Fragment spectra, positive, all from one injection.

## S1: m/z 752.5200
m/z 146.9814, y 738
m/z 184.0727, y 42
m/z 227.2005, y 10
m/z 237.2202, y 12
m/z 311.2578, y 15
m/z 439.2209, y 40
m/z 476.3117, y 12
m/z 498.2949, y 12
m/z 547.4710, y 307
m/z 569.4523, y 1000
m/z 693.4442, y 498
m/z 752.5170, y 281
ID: C40H76NNaO8P+; most likely C40H76NO8P as [M+Na]+. No structure assigned. Confidence 0.98. Retention time: 50.3 min.
Peak assignments: m/z 752.5170 precursor | m/z 693.4442 C37H67NaO8P+ | m/z 146.9814 C2H5NaO4P+

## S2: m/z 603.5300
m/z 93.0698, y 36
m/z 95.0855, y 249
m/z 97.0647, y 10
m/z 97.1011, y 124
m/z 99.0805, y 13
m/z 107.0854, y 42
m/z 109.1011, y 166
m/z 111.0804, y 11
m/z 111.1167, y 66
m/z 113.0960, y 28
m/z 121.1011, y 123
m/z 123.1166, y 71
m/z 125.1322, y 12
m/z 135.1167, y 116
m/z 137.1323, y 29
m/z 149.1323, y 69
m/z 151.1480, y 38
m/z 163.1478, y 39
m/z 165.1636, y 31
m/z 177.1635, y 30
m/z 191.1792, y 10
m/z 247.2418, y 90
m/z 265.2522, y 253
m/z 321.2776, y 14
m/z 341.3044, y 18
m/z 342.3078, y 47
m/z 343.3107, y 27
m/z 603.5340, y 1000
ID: C39H71O4+; most likely C39H72O5 as [M+H-H2O]+. No structure assigned. Confidence 0.96. Retention time: 51.0 min.
Peak assignments: m/z 603.5340 precursor | m/z 341.3044 C21H41O3+ | m/z 321.2776 C21H37O2+ | m/z 265.2522 C18H33O+ | m/z 247.2418 C18H31+ | m/z 191.1792 C14H23+ | m/z 177.1635 C13H21+ | m/z 165.1636 C12H21+ | m/z 163.1478 C12H19+ | m/z 151.1480 C11H19+ | m/z 149.1323 C11H17+ | m/z 137.1323 C10H17+ | m/z 135.1167 C10H15+ | m/z 125.1322 C9H17+ | m/z 123.1166 C9H15+ | m/z 121.1011 C9H13+ | m/z 113.0960 C7H13O+ | m/z 111.1167 C8H15+ | m/z 111.0804 C7H11O+ | m/z 109.1011 C8H13+ | m/z 107.0854 C8H11+ | m/z 99.0805 C6H11O+ | m/z 97.1011 C7H13+ | m/z 95.0855 C7H11+ | m/z 93.0698 C7H9+

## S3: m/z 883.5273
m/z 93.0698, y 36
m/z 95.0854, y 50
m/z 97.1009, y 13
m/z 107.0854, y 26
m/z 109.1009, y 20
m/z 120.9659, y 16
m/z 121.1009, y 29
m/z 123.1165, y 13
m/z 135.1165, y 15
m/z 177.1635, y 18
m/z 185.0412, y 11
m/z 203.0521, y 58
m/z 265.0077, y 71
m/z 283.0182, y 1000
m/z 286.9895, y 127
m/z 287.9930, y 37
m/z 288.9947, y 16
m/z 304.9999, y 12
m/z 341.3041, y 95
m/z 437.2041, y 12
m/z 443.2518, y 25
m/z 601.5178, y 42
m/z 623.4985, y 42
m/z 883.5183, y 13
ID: C45H81NaO13P+; most likely C45H81O13P as [M+Na]+. No structure assigned. Confidence 0.91. Retention time: 51.0 min.
Peak assignments: m/z 883.5183 precursor | m/z 341.3041 C21H41O3+ | m/z 283.0182 C6H13NaO9P+ | m/z 265.0077 C6H11NaO8P+ | m/z 203.0521 C6H12NaO6+ | m/z 95.0854 C7H11+

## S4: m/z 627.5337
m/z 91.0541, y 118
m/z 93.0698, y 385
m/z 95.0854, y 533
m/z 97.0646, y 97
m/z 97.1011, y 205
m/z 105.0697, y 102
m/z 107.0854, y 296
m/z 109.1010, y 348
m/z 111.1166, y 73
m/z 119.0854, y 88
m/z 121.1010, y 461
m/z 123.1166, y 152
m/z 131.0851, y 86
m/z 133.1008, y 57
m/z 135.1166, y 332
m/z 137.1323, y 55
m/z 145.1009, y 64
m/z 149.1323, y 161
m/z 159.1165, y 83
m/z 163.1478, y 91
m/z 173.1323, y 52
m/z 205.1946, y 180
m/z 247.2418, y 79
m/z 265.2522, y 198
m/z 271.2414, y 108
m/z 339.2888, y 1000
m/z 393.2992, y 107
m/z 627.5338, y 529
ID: C41H71O4+; most likely C41H72O5 as [M+H-H2O]+. No structure assigned. Confidence 0.96. Retention time: 51.1 min.
Peak assignments: m/z 627.5338 precursor | m/z 393.2992 C24H41O4+ | m/z 339.2888 C21H39O3+ | m/z 271.2414 C20H31+ | m/z 265.2522 C18H33O+ | m/z 247.2418 C18H31+ | m/z 205.1946 C15H25+ | m/z 173.1323 C13H17+ | m/z 163.1478 C12H19+ | m/z 159.1165 C12H15+ | m/z 149.1323 C11H17+ | m/z 145.1009 C11H13+ | m/z 137.1323 C10H17+ | m/z 135.1166 C10H15+ | m/z 133.1008 C10H13+ | m/z 131.0851 C10H11+ | m/z 123.1166 C9H15+ | m/z 121.1010 C9H13+ | m/z 119.0854 C9H11+ | m/z 111.1166 C8H15+ | m/z 109.1010 C8H13+ | m/z 107.0854 C8H11+ | m/z 105.0697 C8H9+ | m/z 97.1011 C7H13+ | m/z 97.0646 C6H9O+ | m/z 95.0854 C7H11+ | m/z 93.0698 C7H9+ | m/z 91.0541 C7H7+

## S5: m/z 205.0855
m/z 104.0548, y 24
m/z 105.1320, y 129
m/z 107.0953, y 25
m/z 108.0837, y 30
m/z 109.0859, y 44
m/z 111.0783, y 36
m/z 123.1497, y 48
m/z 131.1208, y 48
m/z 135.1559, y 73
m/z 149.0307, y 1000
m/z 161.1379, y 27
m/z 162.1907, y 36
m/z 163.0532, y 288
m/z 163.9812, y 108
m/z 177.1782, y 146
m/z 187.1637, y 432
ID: No annotation. Retention time: 51.3 min.

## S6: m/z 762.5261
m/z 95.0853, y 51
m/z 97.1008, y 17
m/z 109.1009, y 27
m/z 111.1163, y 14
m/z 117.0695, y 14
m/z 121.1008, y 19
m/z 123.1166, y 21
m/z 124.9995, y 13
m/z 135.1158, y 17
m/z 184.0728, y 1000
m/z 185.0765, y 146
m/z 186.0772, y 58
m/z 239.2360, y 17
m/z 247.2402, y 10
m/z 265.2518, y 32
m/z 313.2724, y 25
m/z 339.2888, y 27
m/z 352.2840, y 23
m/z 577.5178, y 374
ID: Fragments are those of a phosphatidylserine. Mass fits PS 34:1, C40H76NO10P, as [M+H]+. Retention time: 51.4 min.
Peak assignments: m/z 577.5178 C37H69O4+ | m/z 95.0853 C7H11+

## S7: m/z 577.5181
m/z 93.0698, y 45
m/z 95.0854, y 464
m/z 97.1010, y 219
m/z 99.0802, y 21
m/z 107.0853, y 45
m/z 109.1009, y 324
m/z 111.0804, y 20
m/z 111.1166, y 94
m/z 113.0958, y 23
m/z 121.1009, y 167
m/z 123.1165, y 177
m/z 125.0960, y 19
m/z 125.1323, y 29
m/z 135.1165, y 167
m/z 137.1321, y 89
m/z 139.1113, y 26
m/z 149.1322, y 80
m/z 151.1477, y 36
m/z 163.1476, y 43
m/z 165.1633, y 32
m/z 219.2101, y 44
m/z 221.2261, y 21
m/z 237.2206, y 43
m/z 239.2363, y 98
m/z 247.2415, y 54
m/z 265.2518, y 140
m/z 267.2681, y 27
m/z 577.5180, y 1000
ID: Ion formula C37H69O4+; adduct and structure open. Likely class: Glycerolipids. Confidence 1.00. Retention time: 51.5 min.
Peak assignments: m/z 577.5180 precursor | m/z 267.2681 C18H35O+ | m/z 265.2518 C18H33O+ | m/z 247.2415 C18H31+ | m/z 239.2363 C16H31O+ | m/z 237.2206 C16H29O+ | m/z 221.2261 C16H29+ | m/z 219.2101 C16H27+ | m/z 165.1633 C12H21+ | m/z 163.1476 C12H19+ | m/z 151.1477 C11H19+ | m/z 149.1322 C11H17+ | m/z 139.1113 C9H15O+ | m/z 137.1321 C10H17+ | m/z 135.1165 C10H15+ | m/z 125.1323 C9H17+ | m/z 125.0960 C8H13O+ | m/z 123.1165 C9H15+ | m/z 121.1009 C9H13+ | m/z 113.0958 C7H13O+ | m/z 111.1166 C8H15+ | m/z 111.0804 C7H11O+ | m/z 109.1009 C8H13+ | m/z 107.0853 C8H11+ | m/z 99.0802 C6H11O+ | m/z 97.1010 C7H13+ | m/z 95.0854 C7H11+ | m/z 93.0698 C7H9+

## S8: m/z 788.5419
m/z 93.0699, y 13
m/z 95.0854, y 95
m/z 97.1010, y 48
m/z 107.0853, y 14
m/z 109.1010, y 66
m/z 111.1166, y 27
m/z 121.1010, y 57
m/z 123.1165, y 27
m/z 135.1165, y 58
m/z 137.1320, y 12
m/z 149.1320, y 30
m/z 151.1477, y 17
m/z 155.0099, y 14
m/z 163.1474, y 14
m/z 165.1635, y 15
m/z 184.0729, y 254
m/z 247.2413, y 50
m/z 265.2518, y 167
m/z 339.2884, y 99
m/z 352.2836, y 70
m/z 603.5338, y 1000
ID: PS 36:2, C42H78NO10P, [M+H]+; phosphatidylserine by its class-specific fragments. Retention time: 52.0 min.
Peak assignments: m/z 603.5338 C39H71O4+ | m/z 352.2836 C21H38NO3+ | m/z 339.2884 C21H39O3+ | m/z 265.2518 C18H33O+ | m/z 247.2413 C18H31+ | m/z 135.1165 C10H15+ | m/z 121.1010 C9H13+ | m/z 109.1010 C8H13+ | m/z 97.1010 C7H13+ | m/z 95.0854 C7H11+

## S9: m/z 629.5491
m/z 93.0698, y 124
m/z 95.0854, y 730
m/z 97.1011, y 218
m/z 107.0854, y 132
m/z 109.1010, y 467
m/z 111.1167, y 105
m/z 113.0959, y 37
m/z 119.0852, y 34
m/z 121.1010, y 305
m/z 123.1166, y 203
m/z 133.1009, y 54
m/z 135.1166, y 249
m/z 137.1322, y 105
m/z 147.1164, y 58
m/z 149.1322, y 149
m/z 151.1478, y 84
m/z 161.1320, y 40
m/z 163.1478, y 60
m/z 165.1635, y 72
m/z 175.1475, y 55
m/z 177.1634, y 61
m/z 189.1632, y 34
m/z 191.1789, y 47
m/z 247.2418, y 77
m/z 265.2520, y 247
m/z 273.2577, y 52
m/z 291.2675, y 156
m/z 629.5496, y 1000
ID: Ion formula probably C41H73O4+. Retention time: 52.3 min.
Peak assignments: m/z 629.5496 precursor | m/z 291.2675 C20H35O+ | m/z 273.2577 C20H33+ | m/z 265.2520 C18H33O+ | m/z 247.2418 C18H31+ | m/z 191.1789 C14H23+ | m/z 189.1632 C14H21+ | m/z 177.1634 C13H21+ | m/z 175.1475 C13H19+ | m/z 165.1635 C12H21+ | m/z 163.1478 C12H19+ | m/z 161.1320 C12H17+ | m/z 151.1478 C11H19+ | m/z 149.1322 C11H17+ | m/z 147.1164 C11H15+ | m/z 137.1322 C10H17+ | m/z 135.1166 C10H15+ | m/z 133.1009 C10H13+ | m/z 123.1166 C9H15+ | m/z 121.1010 C9H13+ | m/z 119.0852 C9H11+ | m/z 113.0959 C7H13O+ | m/z 111.1167 C8H15+ | m/z 109.1010 C8H13+ | m/z 107.0854 C8H11+ | m/z 97.1011 C7H13+ | m/z 95.0854 C7H11+ | m/z 93.0698 C7H9+

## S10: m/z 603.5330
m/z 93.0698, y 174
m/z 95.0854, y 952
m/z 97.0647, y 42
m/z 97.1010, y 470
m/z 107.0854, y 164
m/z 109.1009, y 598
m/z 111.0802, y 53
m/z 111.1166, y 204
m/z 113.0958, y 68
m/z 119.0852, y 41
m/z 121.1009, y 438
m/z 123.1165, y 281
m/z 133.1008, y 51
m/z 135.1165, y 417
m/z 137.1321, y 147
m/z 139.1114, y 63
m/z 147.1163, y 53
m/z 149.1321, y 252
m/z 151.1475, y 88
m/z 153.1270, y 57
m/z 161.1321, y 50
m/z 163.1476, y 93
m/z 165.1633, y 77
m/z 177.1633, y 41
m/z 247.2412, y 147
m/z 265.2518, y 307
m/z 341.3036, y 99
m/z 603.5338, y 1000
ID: C39H71O4+; most likely C39H72O5 as [M+H-H2O]+. No structure assigned. Confidence 0.90. Retention time: 53.0 min.
Peak assignments: m/z 603.5338 precursor | m/z 341.3036 C21H41O3+ | m/z 265.2518 C18H33O+ | m/z 247.2412 C18H31+ | m/z 177.1633 C13H21+ | m/z 165.1633 C12H21+ | m/z 163.1476 C12H19+ | m/z 161.1321 C12H17+ | m/z 153.1270 C10H17O+ | m/z 151.1475 C11H19+ | m/z 149.1321 C11H17+ | m/z 147.1163 C11H15+ | m/z 139.1114 C9H15O+ | m/z 137.1321 C10H17+ | m/z 135.1165 C10H15+ | m/z 133.1008 C10H13+ | m/z 123.1165 C9H15+ | m/z 121.1009 C9H13+ | m/z 119.0852 C9H11+ | m/z 113.0958 C7H13O+ | m/z 111.1166 C8H15+ | m/z 111.0802 C7H11O+ | m/z 109.1009 C8H13+ | m/z 107.0854 C8H11+ | m/z 97.1010 C7H13+ | m/z 97.0647 C6H9O+ | m/z 95.0854 C7H11+ | m/z 93.0698 C7H9+

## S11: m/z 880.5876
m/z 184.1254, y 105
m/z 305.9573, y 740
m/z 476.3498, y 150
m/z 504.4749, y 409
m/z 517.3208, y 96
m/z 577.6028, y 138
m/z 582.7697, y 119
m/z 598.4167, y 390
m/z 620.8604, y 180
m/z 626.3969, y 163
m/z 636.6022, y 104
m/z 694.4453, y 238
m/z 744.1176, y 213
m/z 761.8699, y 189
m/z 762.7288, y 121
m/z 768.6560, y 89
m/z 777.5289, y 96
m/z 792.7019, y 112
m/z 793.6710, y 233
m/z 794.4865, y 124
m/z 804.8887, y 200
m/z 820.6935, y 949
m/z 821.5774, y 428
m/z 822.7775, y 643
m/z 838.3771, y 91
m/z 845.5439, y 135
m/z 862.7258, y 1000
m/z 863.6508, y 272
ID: Unknown. Retention time: 53.2 min.

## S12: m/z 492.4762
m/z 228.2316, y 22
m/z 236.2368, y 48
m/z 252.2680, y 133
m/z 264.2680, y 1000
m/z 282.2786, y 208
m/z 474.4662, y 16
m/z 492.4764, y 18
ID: Cer 18:1;O2/14:0, C32H63NO3, [M+H-H2O]+; ceramide by its class-specific fragments. Retention time: 53.5 min.
Peak assignments: m/z 492.4764 precursor | m/z 282.2786 C18H36NO+ | m/z 264.2680 C18H34N+ | m/z 252.2680 C17H34N+ | m/z 236.2368 C16H30N+

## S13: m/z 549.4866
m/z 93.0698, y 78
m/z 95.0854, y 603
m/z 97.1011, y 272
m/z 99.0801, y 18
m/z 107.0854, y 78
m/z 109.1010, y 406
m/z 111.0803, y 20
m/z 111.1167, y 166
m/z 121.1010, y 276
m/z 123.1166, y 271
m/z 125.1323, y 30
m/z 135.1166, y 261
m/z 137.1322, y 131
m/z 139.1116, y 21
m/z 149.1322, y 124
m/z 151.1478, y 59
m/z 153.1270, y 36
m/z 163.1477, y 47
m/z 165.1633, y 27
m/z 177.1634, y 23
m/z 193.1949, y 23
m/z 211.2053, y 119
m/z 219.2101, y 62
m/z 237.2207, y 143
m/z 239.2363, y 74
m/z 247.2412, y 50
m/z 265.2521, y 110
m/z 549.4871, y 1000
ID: C35H65O4+; most likely C35H66O5 as [M+H-H2O]+. No structure assigned. Confidence 0.92. Retention time: 53.7 min.
Peak assignments: m/z 549.4871 precursor | m/z 265.2521 C18H33O+ | m/z 247.2412 C18H31+ | m/z 239.2363 C16H31O+ | m/z 237.2207 C16H29O+ | m/z 219.2101 C16H27+ | m/z 211.2053 C14H27O+ | m/z 165.1633 C12H21+ | m/z 163.1477 C12H19+ | m/z 153.1270 C10H17O+ | m/z 151.1478 C11H19+ | m/z 149.1322 C11H17+ | m/z 137.1322 C10H17+ | m/z 135.1166 C10H15+ | m/z 125.1323 C9H17+ | m/z 123.1166 C9H15+ | m/z 121.1010 C9H13+ | m/z 111.1167 C8H15+ | m/z 109.1010 C8H13+ | m/z 107.0854 C8H11+ | m/z 97.1011 C7H13+ | m/z 95.0854 C7H11+ | m/z 93.0698 C7H9+

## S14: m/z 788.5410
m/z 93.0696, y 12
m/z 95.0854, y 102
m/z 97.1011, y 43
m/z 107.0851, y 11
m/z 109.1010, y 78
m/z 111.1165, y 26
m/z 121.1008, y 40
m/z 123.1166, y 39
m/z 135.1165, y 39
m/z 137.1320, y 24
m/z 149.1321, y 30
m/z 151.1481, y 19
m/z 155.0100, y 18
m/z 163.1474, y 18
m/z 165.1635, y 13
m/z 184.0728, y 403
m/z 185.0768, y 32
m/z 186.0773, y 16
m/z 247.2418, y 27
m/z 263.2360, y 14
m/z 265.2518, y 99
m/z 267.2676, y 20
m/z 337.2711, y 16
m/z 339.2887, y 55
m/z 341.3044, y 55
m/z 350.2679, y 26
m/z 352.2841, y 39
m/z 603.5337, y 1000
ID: PS 36:2, C42H78NO10P, [M+H]+; phosphatidylserine by its class-specific fragments. Retention time: 54.0 min.
Peak assignments: m/z 603.5337 C39H71O4+ | m/z 341.3044 C21H41O3+ | m/z 339.2887 C21H39O3+ | m/z 265.2518 C18H33O+ | m/z 109.1010 C8H13+ | m/z 97.1011 C7H13+ | m/z 95.0854 C7H11+

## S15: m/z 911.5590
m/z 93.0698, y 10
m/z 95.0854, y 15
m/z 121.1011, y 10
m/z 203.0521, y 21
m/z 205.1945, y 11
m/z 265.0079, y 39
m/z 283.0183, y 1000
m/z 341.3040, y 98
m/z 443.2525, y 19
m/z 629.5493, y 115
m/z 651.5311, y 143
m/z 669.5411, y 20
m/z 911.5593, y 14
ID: Lipid PI 38:3 (C47H85O13P, [M+Na]+); chains and positions are not fixed. Confidence 0.96. Retention time: 54.2 min.
Peak assignments: m/z 911.5593 precursor | m/z 341.3040 C21H41O3+ | m/z 283.0183 C6H13NaO9P+

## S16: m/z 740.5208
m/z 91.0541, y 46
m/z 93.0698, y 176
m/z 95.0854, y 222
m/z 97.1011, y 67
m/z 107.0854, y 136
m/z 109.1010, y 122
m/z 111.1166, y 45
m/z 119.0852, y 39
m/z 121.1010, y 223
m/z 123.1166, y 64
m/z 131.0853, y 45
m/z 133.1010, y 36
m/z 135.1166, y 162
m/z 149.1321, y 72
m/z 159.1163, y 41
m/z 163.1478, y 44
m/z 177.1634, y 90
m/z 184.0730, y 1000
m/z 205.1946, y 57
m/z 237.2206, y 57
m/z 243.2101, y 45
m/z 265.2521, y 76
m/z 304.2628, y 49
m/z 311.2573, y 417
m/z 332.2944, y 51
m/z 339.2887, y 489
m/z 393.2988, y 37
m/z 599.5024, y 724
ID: Ion formula C41H75NO8P+; adduct and structure open. Confidence 1.00. Retention time: 54.2 min.
Peak assignments: m/z 599.5024 C39H67O4+ | m/z 339.2887 C21H39O3+ | m/z 332.2944 C22H38NO+ | m/z 311.2573 C19H35O3+ | m/z 304.2628 C20H34NO+ | m/z 265.2521 C18H33O+ | m/z 243.2101 C18H27+ | m/z 237.2206 C16H29O+ | m/z 205.1946 C15H25+ | m/z 184.0730 C5H15NO4P+ | m/z 177.1634 C13H21+ | m/z 163.1478 C12H19+ | m/z 159.1163 C12H15+ | m/z 149.1321 C11H17+ | m/z 135.1166 C10H15+ | m/z 131.0853 C10H11+ | m/z 123.1166 C9H15+ | m/z 121.1010 C9H13+ | m/z 111.1166 C8H15+ | m/z 109.1010 C8H13+ | m/z 107.0854 C8H11+ | m/z 97.1011 C7H13+ | m/z 95.0854 C7H11+ | m/z 93.0698 C7H9+ | m/z 91.0541 C7H7+

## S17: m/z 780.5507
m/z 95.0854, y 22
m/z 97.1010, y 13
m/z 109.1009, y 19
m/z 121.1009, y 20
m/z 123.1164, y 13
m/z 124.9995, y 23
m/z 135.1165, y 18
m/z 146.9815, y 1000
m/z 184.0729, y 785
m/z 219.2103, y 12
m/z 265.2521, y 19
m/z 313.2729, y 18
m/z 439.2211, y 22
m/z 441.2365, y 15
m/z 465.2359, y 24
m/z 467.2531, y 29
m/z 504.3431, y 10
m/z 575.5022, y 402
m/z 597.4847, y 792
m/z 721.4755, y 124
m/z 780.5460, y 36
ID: C42H80NNaO8P+; most likely C42H80NO8P as [M+Na]+. No structure assigned. Likely class: Glycerophospholipids. Confidence 0.96. Retention time: 54.8 min.
Peak assignments: m/z 780.5460 precursor | m/z 721.4755 C39H71NaO8P+ | m/z 146.9815 C2H5NaO4P+

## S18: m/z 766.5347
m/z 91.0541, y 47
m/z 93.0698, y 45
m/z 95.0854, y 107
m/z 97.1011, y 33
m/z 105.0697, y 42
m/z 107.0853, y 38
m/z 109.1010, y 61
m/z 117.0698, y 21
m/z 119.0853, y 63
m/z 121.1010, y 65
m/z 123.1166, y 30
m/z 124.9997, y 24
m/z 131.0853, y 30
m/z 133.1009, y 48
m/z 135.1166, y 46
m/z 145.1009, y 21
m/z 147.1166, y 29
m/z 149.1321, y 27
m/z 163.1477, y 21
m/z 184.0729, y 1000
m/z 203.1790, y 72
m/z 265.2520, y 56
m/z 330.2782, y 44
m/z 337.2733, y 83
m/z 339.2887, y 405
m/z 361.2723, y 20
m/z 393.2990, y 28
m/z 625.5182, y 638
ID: Ion formula C43H77NO8P+; adduct and structure open. Confidence 1.00. Retention time: 55.0 min.
Peak assignments: m/z 625.5182 C41H69O4+ | m/z 339.2887 C21H39O3+ | m/z 337.2733 C21H37O3+ | m/z 330.2782 C22H36NO+ | m/z 265.2520 C18H33O+ | m/z 203.1790 C15H23+ | m/z 184.0729 C5H15NO4P+ | m/z 135.1166 C10H15+ | m/z 133.1009 C10H13+ | m/z 121.1010 C9H13+ | m/z 119.0853 C9H11+ | m/z 109.1010 C8H13+ | m/z 105.0697 C8H9+ | m/z 95.0854 C7H11+ | m/z 93.0698 C7H9+ | m/z 91.0541 C7H7+

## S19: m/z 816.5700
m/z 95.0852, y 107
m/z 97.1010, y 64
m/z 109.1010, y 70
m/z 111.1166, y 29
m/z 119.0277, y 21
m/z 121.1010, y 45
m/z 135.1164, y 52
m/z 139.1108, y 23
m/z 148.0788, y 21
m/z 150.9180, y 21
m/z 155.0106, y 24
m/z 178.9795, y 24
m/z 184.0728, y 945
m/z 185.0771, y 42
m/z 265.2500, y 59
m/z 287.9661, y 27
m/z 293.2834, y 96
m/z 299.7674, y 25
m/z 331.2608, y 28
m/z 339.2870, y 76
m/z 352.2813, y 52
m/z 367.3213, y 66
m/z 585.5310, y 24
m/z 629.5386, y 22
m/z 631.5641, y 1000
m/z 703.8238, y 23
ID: Level 3: PS 38:2 | C44H82NO10P | [M+H]+. Retention time: 55.3 min.
Peak assignments: m/z 631.5641 C41H75O4+ | m/z 367.3213 C23H43O3+ | m/z 339.2870 C21H39O3+ | m/z 293.2834 C20H37O+ | m/z 135.1164 C10H15+ | m/z 121.1010 C9H13+ | m/z 109.1010 C8H13+ | m/z 97.1010 C7H13+ | m/z 95.0852 C7H11+

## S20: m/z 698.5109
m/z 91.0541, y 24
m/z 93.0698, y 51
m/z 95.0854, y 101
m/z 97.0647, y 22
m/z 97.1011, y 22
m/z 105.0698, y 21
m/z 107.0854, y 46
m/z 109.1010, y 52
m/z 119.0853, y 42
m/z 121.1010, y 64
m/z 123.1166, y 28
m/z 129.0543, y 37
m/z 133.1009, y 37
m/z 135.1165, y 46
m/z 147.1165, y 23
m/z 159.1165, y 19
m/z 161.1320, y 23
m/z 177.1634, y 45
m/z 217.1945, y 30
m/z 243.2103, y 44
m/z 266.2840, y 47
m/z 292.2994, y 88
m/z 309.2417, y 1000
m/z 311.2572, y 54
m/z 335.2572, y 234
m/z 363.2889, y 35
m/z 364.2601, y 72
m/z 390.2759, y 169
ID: Ion formula C39H73NO7P+; adduct and structure open. Confidence 1.00. Retention time: 55.3 min.
Peak assignments: m/z 390.2759 C20H41NO4P+ | m/z 364.2601 C18H39NO4P+ | m/z 335.2572 C21H35O3+ | m/z 311.2572 C19H35O3+ | m/z 309.2417 C19H33O3+ | m/z 292.2994 C20H38N+ | m/z 266.2840 C18H36N+ | m/z 243.2103 C18H27+ | m/z 177.1634 C13H21+ | m/z 135.1165 C10H15+ | m/z 121.1010 C9H13+ | m/z 119.0853 C9H11+ | m/z 109.1010 C8H13+ | m/z 107.0854 C8H11+ | m/z 95.0854 C7H11+ | m/z 93.0698 C7H9+

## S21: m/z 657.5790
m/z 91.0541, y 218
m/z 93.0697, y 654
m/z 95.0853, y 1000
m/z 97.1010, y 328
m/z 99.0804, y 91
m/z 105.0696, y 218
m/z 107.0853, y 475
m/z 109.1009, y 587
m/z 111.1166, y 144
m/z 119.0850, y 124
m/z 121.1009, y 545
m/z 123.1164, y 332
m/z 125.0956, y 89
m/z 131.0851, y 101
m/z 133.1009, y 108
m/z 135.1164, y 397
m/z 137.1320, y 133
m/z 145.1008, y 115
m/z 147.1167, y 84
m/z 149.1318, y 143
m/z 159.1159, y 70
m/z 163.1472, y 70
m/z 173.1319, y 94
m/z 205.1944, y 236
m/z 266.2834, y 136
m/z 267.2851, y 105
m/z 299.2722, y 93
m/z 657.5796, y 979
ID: C43H77O4+; most likely C43H78O5 as [M+H-H2O]+. No structure assigned. Confidence 0.93. Retention time: 56.1 min.
Peak assignments: m/z 657.5796 precursor | m/z 299.2722 C22H35+ | m/z 205.1944 C15H25+ | m/z 173.1319 C13H17+ | m/z 163.1472 C12H19+ | m/z 159.1159 C12H15+ | m/z 149.1318 C11H17+ | m/z 147.1167 C11H15+ | m/z 145.1008 C11H13+ | m/z 137.1320 C10H17+ | m/z 135.1164 C10H15+ | m/z 133.1009 C10H13+ | m/z 131.0851 C10H11+ | m/z 125.0956 C8H13O+ | m/z 123.1164 C9H15+ | m/z 121.1009 C9H13+ | m/z 119.0850 C9H11+ | m/z 111.1166 C8H15+ | m/z 109.1009 C8H13+ | m/z 107.0853 C8H11+ | m/z 105.0696 C8H9+ | m/z 99.0804 C6H11O+ | m/z 97.1010 C7H13+ | m/z 95.0853 C7H11+ | m/z 93.0697 C7H9+ | m/z 91.0541 C7H7+

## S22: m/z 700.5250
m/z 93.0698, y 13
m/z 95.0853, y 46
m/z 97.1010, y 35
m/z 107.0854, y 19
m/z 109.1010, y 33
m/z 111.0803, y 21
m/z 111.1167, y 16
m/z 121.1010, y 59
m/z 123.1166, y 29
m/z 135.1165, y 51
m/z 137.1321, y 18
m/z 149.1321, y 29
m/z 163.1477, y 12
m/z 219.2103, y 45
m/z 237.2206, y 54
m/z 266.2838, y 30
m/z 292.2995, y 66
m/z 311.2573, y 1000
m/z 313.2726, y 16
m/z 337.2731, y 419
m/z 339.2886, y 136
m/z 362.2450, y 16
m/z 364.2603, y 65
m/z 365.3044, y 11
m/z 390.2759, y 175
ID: C39H75NO7P+; most likely C39H74NO7P as [M+H]+. No structure assigned. Likely class: Glycerophospholipids. Confidence 0.98. Retention time: 56.5 min.
Peak assignments: m/z 390.2759 C20H41NO4P+ | m/z 364.2603 C18H39NO4P+ | m/z 339.2886 C21H39O3+ | m/z 337.2731 C21H37O3+ | m/z 311.2573 C19H35O3+ | m/z 292.2995 C20H38N+ | m/z 237.2206 C16H29O+ | m/z 219.2103 C16H27+ | m/z 135.1165 C10H15+ | m/z 121.1010 C9H13+ | m/z 95.0853 C7H11+

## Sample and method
Source: Homo sapiens
Acquired on: LTQ Orbitrap Velos
Study design: Primary human airway epithelial cells were infected with icMERS-CoV or mock-infected and collected over a time course (0 to 48 h) for lipidomics. The design allows comparison of infected versus mock cells at matched time points.
Preparation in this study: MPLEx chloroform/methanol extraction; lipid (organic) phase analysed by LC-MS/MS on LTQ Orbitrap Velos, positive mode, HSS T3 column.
Extract: MPLEx chloroform/methanol, organic phase
Time: 36 h
Material: primary human airway epithelial cells
Method: lipidomics, positive mode, LTQ Orbitrap Velos, HSS T3 column
Treatment: mock infection
Dataset: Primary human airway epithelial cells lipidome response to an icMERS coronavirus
